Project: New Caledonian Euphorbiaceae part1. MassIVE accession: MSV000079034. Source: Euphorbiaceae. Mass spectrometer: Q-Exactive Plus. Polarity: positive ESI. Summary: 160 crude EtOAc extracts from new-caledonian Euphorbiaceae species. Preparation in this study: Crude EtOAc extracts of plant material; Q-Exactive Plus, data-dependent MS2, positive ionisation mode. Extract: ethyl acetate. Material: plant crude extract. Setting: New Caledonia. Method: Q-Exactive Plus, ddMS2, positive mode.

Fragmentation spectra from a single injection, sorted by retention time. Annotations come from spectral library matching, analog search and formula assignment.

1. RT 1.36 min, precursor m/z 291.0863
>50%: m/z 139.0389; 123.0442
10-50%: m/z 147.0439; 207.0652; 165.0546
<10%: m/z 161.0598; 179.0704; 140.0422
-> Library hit: epicatechin; C15H14O6; [M+H]+; c12cc(O)cc(O)c1CC(O)C(c1ccc(O)c(O)c1)O2. The isomer 3`,4,4`,5,7-Pentahydroxyflavan (Oc1cc(O)c2c(c1)OC(c1ccc(O)c(O)c1)CC2O) fits about as well. Class: Phenylpropanoids and polyketides / Flavonoids.
Peaks: 123.0442 C7H7O2+ | 139.0389 C7H7O3+ | 147.0439 C9H7O2+ | 161.0598 C10H9O2+ | 165.0546 C9H9O3+ | 179.0704 C10H11O3+ | 207.0652 C11H11O4+ loss of C4H4O2

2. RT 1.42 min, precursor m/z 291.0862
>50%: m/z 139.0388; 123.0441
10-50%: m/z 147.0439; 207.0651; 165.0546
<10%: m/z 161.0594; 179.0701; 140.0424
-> Level 2: epicatechin | C15H14O6 | [M+H]+ | Oc1cc(O)c2c(c1)OC(c1ccc(O)c(O)c1)C(O)C2 Could also be 3`,4,4`,5,7-Pentahydroxyflavan (Oc1cc(O)c2c(c1)OC(c1ccc(O)c(O)c1)CC2O). (Phenylpropanoids and polyketides > Flavonoids).
Peaks: 123.0441 C7H7O2+ | 139.0388 C7H7O3+ | 147.0439 C9H7O2+ | 161.0594 C10H9O2+ | 165.0546 C9H9O3+ | 179.0701 C10H11O3+ | 207.0651 C11H11O4+ loss of C4H4O2

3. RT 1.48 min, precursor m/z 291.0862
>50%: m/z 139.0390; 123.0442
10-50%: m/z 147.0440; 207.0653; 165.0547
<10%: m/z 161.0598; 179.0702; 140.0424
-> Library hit: epicatechin; C15H14O6; [M+H]+; Oc1cc(O)c2c(c1)OC(c1ccc(O)c(O)c1)C(O)C2. The isomer 3`,4,4`,5,7-Pentahydroxyflavan (Oc1cc(O)c2c(c1)OC(c1ccc(O)c(O)c1)CC2O) fits about as well. (Phenylpropanoids and polyketides / Flavonoids).
Peaks: 123.0442 C7H7O2+ | 139.0390 C7H7O3+ | 147.0440 C9H7O2+ | 161.0598 C10H9O2+ | 165.0547 C9H9O3+ | 179.0702 C10H11O3+ | 207.0653 C11H11O4+ loss of C4H4O2

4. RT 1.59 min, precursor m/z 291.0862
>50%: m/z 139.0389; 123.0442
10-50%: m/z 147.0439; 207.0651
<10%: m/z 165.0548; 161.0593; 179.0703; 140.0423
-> [M+H]+ of epicatechin (C15H14O6); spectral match. c1(O)ccc(C2Oc3cc(O)cc(O)c3CC2O)cc1O Ambiguous: 3`,4,4`,5,7-Pentahydroxyflavan (Oc1cc(O)c2c(c1)OC(c1ccc(O)c(O)c1)CC2O) fits too. (Phenylpropanoids and polyketides > Flavonoids).
Peaks: 123.0442 C7H7O2+ | 139.0389 C7H7O3+ | 147.0439 C9H7O2+ | 161.0593 C10H9O2+ | 165.0548 C9H9O3+ | 179.0703 C10H11O3+ | 207.0651 C11H11O4+ loss of C4H4O2

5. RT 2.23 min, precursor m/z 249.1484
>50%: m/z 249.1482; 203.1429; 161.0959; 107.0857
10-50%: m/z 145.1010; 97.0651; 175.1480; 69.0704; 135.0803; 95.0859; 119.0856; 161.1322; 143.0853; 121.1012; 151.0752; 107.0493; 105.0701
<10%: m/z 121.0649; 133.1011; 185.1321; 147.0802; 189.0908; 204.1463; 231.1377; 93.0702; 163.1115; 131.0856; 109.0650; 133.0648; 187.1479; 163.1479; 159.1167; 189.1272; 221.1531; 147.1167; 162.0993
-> Formula C15H20O3, ion [M+H]+. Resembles Eremofortin B (C=C(C)C1CC2(C)C(=CC1=O)C1OC1C(O)C2C) but not peak for peak; possibly an isomer. The spectrum does not separate it from CC(C)=C1CC2(C)C(=CC1=O)C1OC1C(O)C2C. Compound class: Organoheterocyclic compounds > Oxepanes.
Peaks: 69.0704 C5H9+ | 93.0702 C7H9+ | 95.0859 C7H11+ | 105.0701 C8H9+ | 107.0857 C8H11+ | 109.0650 C7H9O+ | 119.0856 C9H11+ | 121.0649 C8H9O+ | 131.0856 C10H11+ | 135.0803 C9H11O+ | 143.0853 C11H11+ | 147.0802 C10H11O+ | 151.0752 C9H11O2+ loss of C6H10O | 161.0959 C11H13O+ loss of C4H8O2 | 161.1322 C12H17+ loss of C3H4O3 | 163.1115 C11H15O+ loss of C4H6O2 | 175.1480 C13H19+ loss of C2H2O3 | 185.1321 C14H17+ loss of CH2O2 + H2O | 189.0908 C12H13O2+ loss of C3H8O | 189.1272 C13H17O+ loss of C2H4O2 | 203.1429 C14H19O+ loss of CH2O2 | 221.1531 C14H21O2+ loss of CO | 231.1377 C15H19O2+ loss of H2O | 249.1482 C15H21O3+ precursor

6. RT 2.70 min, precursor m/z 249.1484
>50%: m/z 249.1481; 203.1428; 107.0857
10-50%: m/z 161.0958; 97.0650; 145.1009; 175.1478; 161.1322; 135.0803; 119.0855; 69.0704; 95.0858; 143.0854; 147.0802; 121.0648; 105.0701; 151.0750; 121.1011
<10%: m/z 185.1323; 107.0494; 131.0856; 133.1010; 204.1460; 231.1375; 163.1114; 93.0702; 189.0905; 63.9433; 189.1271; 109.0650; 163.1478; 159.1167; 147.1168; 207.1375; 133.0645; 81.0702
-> Level 3: C15H20O3 | [M+H]+ | Quadrone or isomer | CC1(C)CC23C4COC(=O)C2CCC1C3CC4=O Alternative with the same formula: Eremofortin B (C=C(C)C1CC2(C)C(=CC1=O)C1OC1C(O)C2C). Belongs to Prenol lipids.
Peaks: 81.0702 C6H9+ | 93.0702 C7H9+ | 95.0858 C7H11+ | 105.0701 C8H9+ | 107.0494 C7H7O+ | 107.0857 C8H11+ | 119.0855 C9H11+ | 121.0648 C8H9O+ | 131.0856 C10H11+ | 133.0645 C9H9O+ | 135.0803 C9H11O+ | 143.0854 C11H11+ | 147.0802 C10H11O+ | 161.0958 C11H13O+ loss of C4H8O2 | 161.1322 C12H17+ loss of C3H4O3 | 175.1478 C13H19+ loss of C2H2O3 | 185.1323 C14H17+ loss of CH2O2 + H2O | 189.1271 C13H17O+ loss of C2H4O2 | 203.1428 C14H19O+ loss of CH2O2 | 231.1375 C15H19O2+ loss of H2O | 249.1481 C15H21O3+ precursor

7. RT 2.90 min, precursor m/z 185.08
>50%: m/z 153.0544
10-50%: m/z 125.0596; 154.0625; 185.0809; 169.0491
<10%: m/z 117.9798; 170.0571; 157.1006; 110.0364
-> Level 2: 3,4,5-Trimethoxyphenol | C9H12O4 | [M+H]+ | COc1cc(O)cc(OC)c1OC. Class: Benzenoids > Phenols.
Peaks: 125.0596 C7H9O2+ loss of C2H4O2 | 153.0544 C8H9O3+ loss of CH4O | 154.0625 C8H10O3+• | 185.0809 C9H13O4+ precursor

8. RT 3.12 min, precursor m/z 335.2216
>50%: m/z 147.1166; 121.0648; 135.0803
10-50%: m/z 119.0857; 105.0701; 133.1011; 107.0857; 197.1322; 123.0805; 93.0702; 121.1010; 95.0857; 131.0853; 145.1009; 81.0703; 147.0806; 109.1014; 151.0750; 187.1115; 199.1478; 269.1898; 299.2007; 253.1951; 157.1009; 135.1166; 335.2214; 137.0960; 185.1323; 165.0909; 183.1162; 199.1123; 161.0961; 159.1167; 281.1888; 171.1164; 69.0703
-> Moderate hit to 7-hydroxy-1,4a-dimethyl-9-oxo-7-propan-2-yl-2,3,4,4b,5,6,10,10a-octahydrophenanthrene-1-carboxylic acid, O=C(O)C1(C)CCCC2(C)C3CCC(O)(C(C)C)C=C3C(=O)CC12; C20H30O4 as [M+H]+. The formula is firmer than the structure. Compound class: Prenol lipids.
Peaks: 69.0703 C5H9+ | 81.0703 C6H9+ | 93.0702 C7H9+ | 95.0857 C7H11+ | 105.0701 C8H9+ | 107.0857 C8H11+ | 109.1014 C8H13+ | 119.0857 C9H11+ | 123.0805 C8H11O+ | 131.0853 C10H11+ | 135.0803 C9H11O+ | 147.0806 C10H11O+ | 157.1009 C12H13+ | 161.0961 C11H13O+ | 171.1164 C13H15+ | 183.1162 C14H15+ | 185.1323 C14H17+ | 187.1115 C13H15O+ | 199.1478 C15H19+ | 253.1951 C19H25+ loss of CH6O4 | 269.1898 C19H25O+ loss of CH6O3 | 335.2214 C20H31O4+ precursor

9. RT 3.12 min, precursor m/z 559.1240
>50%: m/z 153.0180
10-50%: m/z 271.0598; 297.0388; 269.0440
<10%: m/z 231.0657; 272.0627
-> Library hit: Garcinia biflavonoid 1; C30H22O11; [M+H]+; O=C1c2c(O)cc(O)c(C3C(=O)c4c(O)cc(O)cc4OC3c3ccc(O)cc3)c2OC(c2ccc(O)cc2)C1O. The spectrum does not separate it from O=C1CC(c2ccc(O)cc2)Oc2c1c(O)cc(O)c2C1C(=O)c2c(O)cc(O)cc2OC1c1ccc(O)c(O)c1. Class: Phenylpropanoids and polyketides / Flavonoids.
Peaks: 153.0180 C7H5O4+ | 231.0657 C13H11O4+ | 269.0440 C15H9O5+ | 271.0598 C15H11O5+ | 297.0388 C16H9O6+

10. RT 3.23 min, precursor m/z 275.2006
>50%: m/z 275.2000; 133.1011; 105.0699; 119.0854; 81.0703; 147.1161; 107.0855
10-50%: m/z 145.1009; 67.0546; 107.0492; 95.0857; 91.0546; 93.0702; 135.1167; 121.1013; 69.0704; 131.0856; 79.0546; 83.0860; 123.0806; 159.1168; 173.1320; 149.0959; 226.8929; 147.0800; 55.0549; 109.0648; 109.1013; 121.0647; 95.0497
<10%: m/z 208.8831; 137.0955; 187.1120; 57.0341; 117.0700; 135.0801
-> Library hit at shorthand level: FA 18:4;O | C18H28O3 | [M+H-H2O]+. Belongs to fatty acid.
Peaks: 55.0549 C4H7+ | 57.0341 C3H5O+ | 67.0546 C5H7+ | 69.0704 C5H9+ | 79.0546 C6H7+ | 81.0703 C6H9+ | 83.0860 C6H11+ | 91.0546 C7H7+ | 93.0702 C7H9+ | 95.0497 C6H7O+ | 95.0857 C7H11+ | 105.0699 C8H9+ | 107.0492 C7H7O+ | 107.0855 C8H11+ | 109.0648 C7H9O+ | 109.1013 C8H13+ | 117.0700 C9H9+ | 119.0854 C9H11+ | 121.0647 C8H9O+ | 123.0806 C8H11O+ | 131.0856 C10H11+ | 135.0801 C9H11O+ | 137.0955 C9H13O+ | 149.0959 C10H13O+ | 173.1320 C13H17+ | 275.2000 C18H27O2+ precursor

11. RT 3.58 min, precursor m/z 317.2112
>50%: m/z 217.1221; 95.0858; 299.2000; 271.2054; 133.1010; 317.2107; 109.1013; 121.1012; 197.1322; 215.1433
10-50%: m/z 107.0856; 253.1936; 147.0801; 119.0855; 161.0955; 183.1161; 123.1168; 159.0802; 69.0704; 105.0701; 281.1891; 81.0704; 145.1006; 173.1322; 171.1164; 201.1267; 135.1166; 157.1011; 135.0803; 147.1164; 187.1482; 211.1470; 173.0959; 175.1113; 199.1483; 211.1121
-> Level 4: C20H29O3+.
Peaks: 69.0704 C5H9+ | 81.0704 C6H9+ | 95.0858 C7H11+ | 105.0701 C8H9+ | 107.0856 C8H11+ | 109.1013 C8H13+ | 119.0855 C9H11+ | 135.0803 C9H11O+ | 147.0801 C10H11O+ | 157.1011 C12H13+ | 159.0802 C11H11O+ | 161.0955 C11H13O+ | 171.1164 C13H15+ | 173.0959 C12H13O+ | 173.1322 C13H17+ | 175.1113 C12H15O+ | 183.1161 C14H15+ | 187.1482 C14H19+ | 197.1322 C15H17+ | 199.1483 C15H19+ | 201.1267 C14H17O+ | 215.1433 C15H19O+ | 217.1221 C14H17O2+ | 271.2054 C19H27O+ loss of CH2O2 | 281.1891 C20H25O+ loss of 2 H2O | 299.2000 C20H27O2+ loss of H2O | 317.2107 C20H29O3+ precursor

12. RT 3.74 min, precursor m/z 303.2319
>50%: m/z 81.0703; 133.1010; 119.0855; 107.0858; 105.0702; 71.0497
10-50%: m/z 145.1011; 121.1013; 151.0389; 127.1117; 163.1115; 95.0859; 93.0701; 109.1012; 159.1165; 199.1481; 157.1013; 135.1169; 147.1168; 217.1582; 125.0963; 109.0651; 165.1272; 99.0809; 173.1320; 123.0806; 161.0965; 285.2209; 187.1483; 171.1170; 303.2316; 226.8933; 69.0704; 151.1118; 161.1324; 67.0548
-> C20H32O3, [M+H-H2O]+: FA 20:4;O or an isomer (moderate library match). Belongs to fatty acid.
Peaks: 67.0548 C5H7+ | 69.0704 C5H9+ | 81.0703 C6H9+ | 93.0701 C7H9+ | 95.0859 C7H11+ | 105.0702 C8H9+ | 107.0858 C8H11+ | 109.1012 C8H13+ | 119.0855 C9H11+ | 157.1013 C12H13+ | 161.0965 C11H13O+ | 161.1324 C12H17+ | 171.1170 C13H15+ | 173.1320 C13H17+ | 285.2209 C20H29O+ loss of H2O | 303.2316 C20H31O2+ precursor
